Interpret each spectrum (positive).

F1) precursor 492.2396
107.051 / 241
119.050 / 154 "C8H7O+"
131.051 / 68
133.066 / 144 "C9H9O+"
145.066 / 470 "C10H9O+"
147.083 / 171
159.077 / 103
163.076 / 549 "C10H11O2+"
177.094 / 66
189.093 / 199 "C12H13O2+"
207.098 / 133
265.123 / 134 "C18H17O2+"
277.123 / 192 "C19H17O2+"
295.129 / 136
325.147 / 189
420.349 / 156
438.344 / 173
492.237 / 999 "precursor"
Call: Composition C29H34NO6+; not identified further. Elutes at 6.1 min.

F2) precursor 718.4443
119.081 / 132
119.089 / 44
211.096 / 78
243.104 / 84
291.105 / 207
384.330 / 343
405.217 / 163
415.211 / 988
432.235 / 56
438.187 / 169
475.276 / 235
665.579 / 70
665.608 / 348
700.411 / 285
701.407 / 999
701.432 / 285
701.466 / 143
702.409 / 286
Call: No annotation. Elutes at 6.1 min.

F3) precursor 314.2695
67.057 / 461
79.054 / 425 "C6H7+"
81.071 / 768 "C6H9+"
83.086 / 358 "C6H11+"
93.071 / 296 "C7H9+"
95.087 / 897 "C7H11+"
107.083 / 301
109.103 / 499 "C8H13+"
119.082 / 317
121.102 / 301 "C9H13+ (loss of C9H23NO3)"
133.103 / 393
135.116 / 297 "C10H15+ (loss of C8H21NO3)"
147.115 / 413
195.138 / 479
261.224 / 717
278.244 / 343
279.232 / 999 "C18H31O2+ (loss of H2O + NH3)"
296.259 / 295 "C18H34NO2+ (loss of H2O)"
Call: Composition C18H36NO3+; not identified further. Elutes at 6.1 min.

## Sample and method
Source given for the study: unidentified soil organisms
MS platform: TripleTOF 5600
Material: soil
Method: positive mode, TripleTOF 5600
Dataset: Nitrogen deposition soil samples
